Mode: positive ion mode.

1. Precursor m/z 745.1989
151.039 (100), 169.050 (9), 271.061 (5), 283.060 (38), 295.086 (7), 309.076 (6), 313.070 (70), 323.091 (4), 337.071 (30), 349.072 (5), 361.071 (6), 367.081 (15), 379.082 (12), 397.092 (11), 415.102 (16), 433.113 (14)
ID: Ion C35H37O18+, likely [M+H]+ of C35H36O18; structure open. Likely class: Flavonoids. RT 148 s.
Assigned peaks: m/z 151.039 C8H7O3+; m/z 169.050 C8H9O4+; m/z 271.061 C15H11O5+; m/z 283.060 C16H11O5+; m/z 309.076 C18H13O5+; m/z 313.070 C17H13O6+; m/z 323.091 C19H15O5+; m/z 337.071 C19H13O6+; m/z 349.072 C20H13O6+; m/z 361.071 C21H13O6+; m/z 367.081 C20H15O7+; m/z 379.082 C21H15O7+; m/z 397.092 C21H17O8+; m/z 415.102 C21H19O9+; m/z 433.113 C21H21O10+
Structure candidates for C35H36O18 [M+H]+, most likely first: COc1cc(C(=O)OCC2OC(OC3C(c4c(O)cc5oc(-c6ccc(O)cc6)cc(=O)c5c4O)OC(CO)C(O)C3O)C(O)C(O)C2O)ccc1O (in silico) (10%); other (90%)

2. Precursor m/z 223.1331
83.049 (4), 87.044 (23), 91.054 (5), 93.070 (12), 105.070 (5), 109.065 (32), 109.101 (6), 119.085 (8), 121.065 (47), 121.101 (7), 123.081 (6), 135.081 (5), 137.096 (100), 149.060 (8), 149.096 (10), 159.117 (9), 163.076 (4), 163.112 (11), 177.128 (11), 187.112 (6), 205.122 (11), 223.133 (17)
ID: The ion is C13H19O3+. RT 136 s.
Assigned peaks: m/z 83.049 C5H7O+ (loss of C8H12O2); m/z 87.044 C4H7O2+ (loss of C9H12O); m/z 91.054 C7H7+ (loss of C6H12O3); m/z 93.070 C7H9+ (loss of C6H10O3); m/z 105.070 C8H9+ (loss of C5H10O3); m/z 109.065 C7H9O+ (loss of C6H10O2); m/z 109.101 C8H13+ (loss of C5H6O3); m/z 119.085 C9H11+ (loss of C4H8O3); m/z 121.065 C8H9O+ (loss of C5H10O2); m/z 121.101 C9H13+ (loss of C4H6O3); m/z 123.081 C8H11O+ (loss of C5H8O2); m/z 135.081 C9H11O+ (loss of C4H8O2); m/z 137.096 C9H13O+ (loss of C4H6O2); m/z 149.060 C9H9O2+ (loss of C4H10O); m/z 149.096 C10H13O+ (loss of C3H6O2); m/z 159.117 C12H15+ (loss of CH2O2 + H2O); m/z 163.076 C10H11O2+ (loss of C3H8O); m/z 163.112 C11H15O+ (loss of C2H4O2); m/z 177.128 C12H17O+ (loss of CH2O2); m/z 187.112 C13H15O+ (loss of 2 H2O); m/z 205.122 C13H17O2+ (loss of H2O); m/z 223.133 precursor

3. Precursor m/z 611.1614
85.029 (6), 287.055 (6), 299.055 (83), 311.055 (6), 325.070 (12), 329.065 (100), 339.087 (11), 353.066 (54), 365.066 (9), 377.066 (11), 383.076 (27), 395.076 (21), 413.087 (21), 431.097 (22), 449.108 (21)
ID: The ion is C27H31O16+. Likely class: Flavonoids. RT 131 s.
Assigned peaks: m/z 85.029 C4H5O2+; m/z 287.055 C15H11O6+; m/z 299.055 C16H11O6+; m/z 311.055 C17H11O6+; m/z 325.070 C18H13O6+; m/z 329.065 C17H13O7+; m/z 339.087 C19H15O6+; m/z 353.066 C19H13O7+; m/z 383.076 C20H15O8+; m/z 413.087 C21H17O9+ (loss of C6H14O7); m/z 431.097 C21H19O10+ (loss of C6H12O6); m/z 449.108 C21H21O11+ (loss of C6H10O5)

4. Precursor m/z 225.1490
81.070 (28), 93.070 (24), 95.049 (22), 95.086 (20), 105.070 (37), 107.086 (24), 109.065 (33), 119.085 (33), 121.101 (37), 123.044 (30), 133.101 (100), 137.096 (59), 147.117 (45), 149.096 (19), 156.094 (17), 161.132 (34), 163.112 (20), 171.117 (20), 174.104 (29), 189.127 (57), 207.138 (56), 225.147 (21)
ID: The ion is C13H21O3+. RT 135 s.
Assigned peaks: m/z 81.070 C6H9+ (loss of C7H12O3); m/z 93.070 C7H9+ (loss of C6H12O3); m/z 95.049 C6H7O+ (loss of C7H14O2); m/z 95.086 C7H11+ (loss of C6H10O3); m/z 105.070 C8H9+ (loss of C5H12O3); m/z 107.086 C8H11+ (loss of C5H10O3); m/z 109.065 C7H9O+ (loss of C6H12O2); m/z 119.085 C9H11+ (loss of C4H10O3); m/z 121.101 C9H13+ (loss of C4H8O3); m/z 123.044 C7H7O2+ (loss of C6H14O); m/z 133.101 C10H13+ (loss of C3H8O3); m/z 137.096 C9H13O+ (loss of C4H8O2); m/z 147.117 C11H15+ (loss of C2H6O3); m/z 149.096 C10H13O+ (loss of C3H8O2); m/z 156.094 C12H12+•; m/z 161.132 C12H17+ (loss of CH2O2 + H2O); m/z 163.112 C11H15O+ (loss of C2H6O2); m/z 171.117 C13H15+ (loss of 3 H2O); m/z 174.104 C12H14O+•; m/z 189.127 C13H17O+ (loss of 2 H2O); m/z 207.138 C13H19O2+ (loss of H2O); m/z 225.147 precursor

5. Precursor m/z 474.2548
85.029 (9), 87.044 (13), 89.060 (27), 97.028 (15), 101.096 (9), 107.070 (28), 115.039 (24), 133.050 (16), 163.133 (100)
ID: Ion C19H40NO12+, likely [M+NH4]+ of C19H36O12; structure open. Likely class: Organooxygen compounds. RT 132 s.
Assigned peaks: m/z 85.029 C4H5O2+; m/z 87.044 C4H7O2+; m/z 89.060 C4H9O2+; m/z 97.028 C5H5O2+; m/z 101.096 C6H13O+; m/z 107.070 C4H11O3+; m/z 115.039 C5H7O3+; m/z 133.050 C5H9O4+; m/z 163.133 C8H19O3+

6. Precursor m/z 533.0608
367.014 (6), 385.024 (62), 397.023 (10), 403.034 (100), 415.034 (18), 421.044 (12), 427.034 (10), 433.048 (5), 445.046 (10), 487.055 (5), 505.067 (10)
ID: No confident match or formula. RT 137 s.

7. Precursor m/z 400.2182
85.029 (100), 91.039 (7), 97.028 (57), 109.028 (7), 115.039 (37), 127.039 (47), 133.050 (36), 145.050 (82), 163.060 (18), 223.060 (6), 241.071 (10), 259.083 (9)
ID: Ion C16H34NO10+, likely [M+NH4]+ of C16H30O10; structure open. Likely class: Fatty Acyls. RT 119 s.
Assigned peaks: m/z 85.029 C4H5O2+; m/z 91.039 C3H7O3+; m/z 97.028 C5H5O2+; m/z 109.028 C6H5O2+; m/z 115.039 C5H7O3+; m/z 127.039 C6H7O3+; m/z 133.050 C5H9O4+; m/z 145.050 C6H9O4+; m/z 163.060 C6H11O5+
Structure candidates for C16H30O10 [M+NH4]+, most likely first: CC(C)CCOC1OC(COC2OCC(O)C(O)C2O)C(O)C(O)C1O (10%); CCCCCOC1OC(COC2OCC(O)C(O)C2O)C(O)C(O)C1O (in silico) (8%); other (82%)

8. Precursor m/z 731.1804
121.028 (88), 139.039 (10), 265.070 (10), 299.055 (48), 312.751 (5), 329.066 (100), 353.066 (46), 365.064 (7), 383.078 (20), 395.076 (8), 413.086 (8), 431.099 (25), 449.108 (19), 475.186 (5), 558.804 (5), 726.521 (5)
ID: Ion C34H35O18+, likely [M+H]+ of C34H34O18; structure open. Likely class: Flavonoids. RT 139 s.
Assigned peaks: m/z 121.028 C7H5O2+; m/z 139.039 C7H7O3+; m/z 265.070 C13H13O6+; m/z 299.055 C16H11O6+; m/z 329.066 C17H13O7+; m/z 353.066 C19H13O7+; m/z 383.078 C20H15O8+; m/z 395.076 C21H15O8+; m/z 413.086 C21H17O9+; m/z 431.099 C21H19O10+; m/z 449.108 C21H21O11+

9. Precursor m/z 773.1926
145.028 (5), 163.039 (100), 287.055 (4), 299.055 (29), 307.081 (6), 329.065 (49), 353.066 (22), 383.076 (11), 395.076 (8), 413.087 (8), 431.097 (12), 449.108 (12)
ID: Ion C36H37O19+, likely [M+H]+ of C36H36O19; structure open. Likely class: Flavonoids. RT 138 s.
Assigned peaks: m/z 145.028 C9H5O2+; m/z 163.039 C9H7O3+; m/z 287.055 C15H11O6+; m/z 299.055 C16H11O6+; m/z 307.081 C15H15O7+; m/z 329.065 C17H13O7+; m/z 353.066 C19H13O7+; m/z 383.076 C20H15O8+; m/z 395.076 C21H15O8+; m/z 413.087 C21H17O9+; m/z 431.097 C21H19O10+; m/z 449.108 C21H21O11+
Structure candidates for C36H36O19 [M+H]+, most likely first: O=C(C=Cc1ccc(O)c(O)c1)OCC1OC(OC2C(c3c(O)cc4oc(-c5ccc(O)c(O)c5)cc(=O)c4c3O)OC(CO)C(O)C2O)C(O)C(O)C1O (in silico) (14%); O=C(C=Cc1ccc(O)c(O)c1)OCC1OC(Oc2cc3oc(-c4ccc(O)c(O)c4)cc(=O)c3c(O)c2C2OC(CO)C(O)C(O)C2O)C(O)C(O)C1O (in silico) (6%); other (80%)

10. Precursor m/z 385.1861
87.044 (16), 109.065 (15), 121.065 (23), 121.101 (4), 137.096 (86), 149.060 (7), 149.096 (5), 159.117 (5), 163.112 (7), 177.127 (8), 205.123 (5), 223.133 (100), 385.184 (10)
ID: Ion C19H29O8+, likely [M+H]+ of C19H28O8; structure open. RT 137 s.
Assigned peaks: m/z 87.044 C4H7O2+; m/z 109.065 C7H9O+; m/z 121.065 C8H9O+; m/z 121.101 C9H13+; m/z 137.096 C9H13O+; m/z 149.060 C9H9O2+; m/z 149.096 C10H13O+; m/z 159.117 C12H15+; m/z 163.112 C11H15O+; m/z 177.127 C12H17O+; m/z 205.123 C13H17O2+ (loss of C6H12O6); m/z 223.133 C13H19O3+ (loss of C6H10O5); m/z 385.184 precursor
Structure candidates for C19H28O8 [M+H]+, most likely first: CC1=CC(=O)CC(C)(C)C1C=CC(=O)COC1OC(CO)C(O)C(O)C1O (in silico) (10%); Excoecarioside B, CC1C=CC2(O1)C(COC1OC(CO)C(O)C(O)C1O)=CC(=O)CC2(C)C (7%); other (83%)

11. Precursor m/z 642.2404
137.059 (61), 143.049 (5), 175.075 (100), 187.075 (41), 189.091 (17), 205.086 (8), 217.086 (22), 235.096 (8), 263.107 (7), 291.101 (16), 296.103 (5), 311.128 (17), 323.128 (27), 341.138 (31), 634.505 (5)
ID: Ion C29H40NO15+, likely [M+NH4]+ of C29H36O15; structure open. Likely class: Lignan glycosides. RT 129 s.
Assigned peaks: m/z 137.059 C8H9O2+; m/z 143.049 C10H7O+; m/z 175.075 C11H11O2+; m/z 187.075 C12H11O2+; m/z 189.091 C12H13O2+; m/z 205.086 C12H13O3+; m/z 217.086 C13H13O3+; m/z 235.096 C13H15O4+; m/z 263.107 C18H15O2+; m/z 291.101 C19H15O3+; m/z 311.128 C19H19O4+; m/z 323.128 C20H19O4+; m/z 341.138 C20H21O5+

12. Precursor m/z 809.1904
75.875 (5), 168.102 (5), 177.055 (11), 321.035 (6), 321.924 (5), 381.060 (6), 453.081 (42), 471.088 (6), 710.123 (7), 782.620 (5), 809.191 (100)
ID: [M+Na]+ of C37H38O19: COc1cc(C=CC(=O)OCC2OC(OC3C(c4c(O)cc5oc(-c6ccc(O)c(O)c6)cc(=O)c5c4O)OC(CO)C(O)C3O)C(O)C(O)C2O)ccc1O, or an isomer much like it. Likely class: Flavonoids. RT 147 s.
Assigned peaks: m/z 177.055 C10H9O3+; m/z 809.191 precursor
Structure candidates for C37H38O19 [M+Na]+, most likely first: COc1cc(C=CC(=O)OCC2OC(OC3C(c4c(O)cc5oc(-c6ccc(O)c(O)c6)cc(=O)c5c4O)OC(CO)C(O)C3O)C(O)C(O)C2O)ccc1O (22%); other (78%)

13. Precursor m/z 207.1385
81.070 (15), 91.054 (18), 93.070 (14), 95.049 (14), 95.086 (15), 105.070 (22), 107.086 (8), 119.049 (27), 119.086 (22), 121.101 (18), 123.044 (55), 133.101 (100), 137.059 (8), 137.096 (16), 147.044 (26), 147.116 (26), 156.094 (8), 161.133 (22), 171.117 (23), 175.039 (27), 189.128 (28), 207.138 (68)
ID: The ion is C13H19O2+. RT 136 s.
Assigned peaks: m/z 81.070 C6H9+ (loss of C7H10O2); m/z 91.054 C7H7+ (loss of C6H12O2); m/z 93.070 C7H9+ (loss of C6H10O2); m/z 95.049 C6H7O+ (loss of C7H12O); m/z 95.086 C7H11+ (loss of C6H8O2); m/z 105.070 C8H9+ (loss of C5H10O2); m/z 107.086 C8H11+ (loss of C5H8O2); m/z 119.049 C8H7O+ (loss of C5H12O); m/z 119.086 C9H11+ (loss of C4H8O2); m/z 121.101 C9H13+ (loss of C4H6O2); m/z 123.044 C7H7O2+ (loss of C6H12); m/z 133.101 C10H13+ (loss of C3H6O2); m/z 137.059 C8H9O2+ (loss of C5H10); m/z 137.096 C9H13O+ (loss of C4H6O); m/z 147.116 C11H15+ (loss of C2H4O2); m/z 161.133 C12H17+ (loss of CH2O2); m/z 171.117 C13H15+ (loss of 2 H2O); m/z 189.128 C13H17O+ (loss of H2O); m/z 207.138 precursor

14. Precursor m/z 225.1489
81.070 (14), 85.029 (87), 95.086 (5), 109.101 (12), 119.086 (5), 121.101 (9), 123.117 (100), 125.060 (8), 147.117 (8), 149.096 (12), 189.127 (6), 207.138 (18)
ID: The ion is C13H21O3+. RT 113 s.
Assigned peaks: m/z 81.070 C6H9+ (loss of C7H12O3); m/z 85.029 C4H5O2+ (loss of C9H16O); m/z 95.086 C7H11+ (loss of C6H10O3); m/z 109.101 C8H13+ (loss of C5H8O3); m/z 119.086 C9H11+ (loss of C4H10O3); m/z 121.101 C9H13+ (loss of C4H8O3); m/z 123.117 C9H15+ (loss of C4H6O3); m/z 125.060 C7H9O2+ (loss of C6H12O); m/z 147.117 C11H15+ (loss of C2H6O3); m/z 149.096 C10H13O+ (loss of C3H8O2); m/z 189.127 C13H17O+ (loss of 2 H2O); m/z 207.138 C13H19O2+ (loss of H2O)

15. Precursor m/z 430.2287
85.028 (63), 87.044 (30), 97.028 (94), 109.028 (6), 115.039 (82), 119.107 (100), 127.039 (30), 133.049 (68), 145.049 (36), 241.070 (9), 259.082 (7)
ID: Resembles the [M+NH4]+ spectrum of 3-Hexenylvicianoside (CCC=CCCOC1OC(COC2OCC(O)C(O)C2O)C(O)C(O)C1O, m/z 412.2177); the precursor differs by +H2O. That gives C17H36NO11+. The formula is firmer than the structure. RT 119 s.
Assigned peaks: m/z 85.028 C4H5O2+; m/z 87.044 C4H7O2+; m/z 97.028 C5H5O2+; m/z 109.028 C6H5O2+; m/z 115.039 C5H7O3+; m/z 119.107 C6H15O2+; m/z 127.039 C6H7O3+; m/z 133.049 C5H9O4+; m/z 145.049 C6H9O4+

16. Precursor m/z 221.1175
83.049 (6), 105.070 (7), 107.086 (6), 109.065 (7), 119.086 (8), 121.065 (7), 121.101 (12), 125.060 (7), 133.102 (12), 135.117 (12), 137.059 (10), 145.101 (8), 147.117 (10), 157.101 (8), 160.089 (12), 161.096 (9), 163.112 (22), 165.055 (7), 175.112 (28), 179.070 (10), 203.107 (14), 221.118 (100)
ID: Ion C13H17O3+, likely [M+H]+ of C13H16O3; structure open. RT 141 s.
Assigned peaks: m/z 83.049 C5H7O+ (loss of C8H10O2); m/z 105.070 C8H9+ (loss of C5H8O3); m/z 107.086 C8H11+ (loss of C5H6O3); m/z 109.065 C7H9O+ (loss of C6H8O2); m/z 119.086 C9H11+ (loss of C4H6O3); m/z 121.065 C8H9O+ (loss of C5H8O2); m/z 121.101 C9H13+ (loss of C4H4O3); m/z 125.060 C7H9O2+ (loss of C6H8O); m/z 133.102 C10H13+ (loss of C3H4O3); m/z 135.117 C10H15+ (loss of C3H2O3); m/z 137.059 C8H9O2+ (loss of C5H8O); m/z 145.101 C11H13+ (loss of C2H4O3); m/z 147.117 C11H15+ (loss of C2H2O3); m/z 157.101 C12H13+ (loss of CH2O2 + H2O); m/z 160.089 C11H12O+•; m/z 161.096 C11H13O+ (loss of C2H4O2); m/z 163.112 C11H15O+ (loss of C2H2O2); m/z 165.055 C9H9O3+ (loss of C4H8); m/z 175.112 C12H15O+ (loss of CH2O2); m/z 179.070 C10H11O3+ (loss of C3H6); m/z 203.107 C13H15O2+ (loss of H2O); m/z 221.118 precursor

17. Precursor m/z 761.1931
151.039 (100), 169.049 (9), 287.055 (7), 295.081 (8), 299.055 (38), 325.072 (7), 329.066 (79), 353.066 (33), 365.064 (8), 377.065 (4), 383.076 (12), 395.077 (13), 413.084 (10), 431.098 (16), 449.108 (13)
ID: Ion C35H37O19+, likely [M+H]+ of C35H36O19; structure open. Likely class: Flavonoids. RT 136 s.
Assigned peaks: m/z 151.039 C8H7O3+; m/z 169.049 C8H9O4+; m/z 287.055 C15H11O6+; m/z 295.081 C14H15O7+; m/z 299.055 C16H11O6+; m/z 325.072 C18H13O6+; m/z 329.066 C17H13O7+; m/z 353.066 C19H13O7+; m/z 365.064 C20H13O7+; m/z 377.065 C21H13O7+; m/z 383.076 C20H15O8+; m/z 395.077 C21H15O8+; m/z 431.098 C21H19O10+; m/z 449.108 C21H21O11+
Structure candidates for C35H36O19 [M+H]+, most likely first: COc1cc(C(=O)OCC2OC(OC3C(c4c(O)cc5oc(-c6ccc(O)c(O)c6)cc(=O)c5c4O)OC(CO)C(O)C3O)C(O)C(O)C2O)ccc1O (in silico) (16%); COc1cc(C(=O)OCC2OC(Oc3cc4oc(-c5ccc(O)c(O)c5)cc(=O)c4c(O)c3C3OC(CO)C(O)C(O)C3O)C(O)C(O)C2O)ccc1O (in silico) (6%); other (78%)

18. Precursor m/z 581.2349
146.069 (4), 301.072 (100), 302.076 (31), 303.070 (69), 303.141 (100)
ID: Unknown. RT 118 s.

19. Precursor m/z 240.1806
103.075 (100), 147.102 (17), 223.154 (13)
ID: C10H22O5, seen as [M+NH4]+; assigned to Tetraglyme, COCCOCCOCCOCCOC. Likely class: Organooxygen compounds. RT 117 s.
Assigned peaks: m/z 103.075 C5H11O2+ (*CCOCCOC); m/z 147.102 C7H15O3+ (*CCOCCOCCOC); m/z 223.154 C10H23O5+ (loss of NH3)
Structure candidates for C10H22O5 [M+NH4]+, most likely first: Tetraglyme, COCCOCCOCCOCCOC (97%); other (3%)

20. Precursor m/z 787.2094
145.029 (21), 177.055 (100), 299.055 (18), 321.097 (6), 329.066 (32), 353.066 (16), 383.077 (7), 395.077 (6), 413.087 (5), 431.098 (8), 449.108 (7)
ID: [M+H]+ of C37H38O19: COc1cc(C=CC(=O)OCC2OC(OC3C(c4c(O)cc5oc(-c6ccc(O)c(O)c6)cc(=O)c5c4O)OC(CO)C(O)C3O)C(O)C(O)C2O)ccc1O, or an isomer much like it. Likely class: Flavonoids. RT 146 s.
Assigned peaks: m/z 145.029 C9H5O2+; m/z 177.055 C10H9O3+; m/z 299.055 C16H11O6+; m/z 321.097 C16H17O7+; m/z 329.066 C17H13O7+; m/z 353.066 C19H13O7+; m/z 383.077 C20H15O8+; m/z 395.077 C21H15O8+; m/z 413.087 C21H17O9+; m/z 431.098 C21H19O10+; m/z 449.108 C21H21O11+
Structure candidates for C37H38O19 [M+H]+, most likely first: COc1cc(C=CC(=O)OCC2OC(OC3C(c4c(O)cc5oc(-c6ccc(O)c(O)c6)cc(=O)c5c4O)OC(CO)C(O)C3O)C(O)C(O)C2O)ccc1O (19%); 7-O-(6-feruoylglucosyl)isoorientin, COc1cc(C=CC(=O)OCC2OC(Oc3cc4oc(-c5ccc(O)c(O)c5)cc(=O)c4c(O)c3C3OC(CO)C(O)C(O)C3O)C(O)C(O)C2O)ccc1O (8%); other (73%)

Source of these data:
Organism or sample type: Cucumis melo
MS platform: Q Exactive
Treatment: Pseudomonas 3610
Material: leaf 3
Dataset: bacterized plants
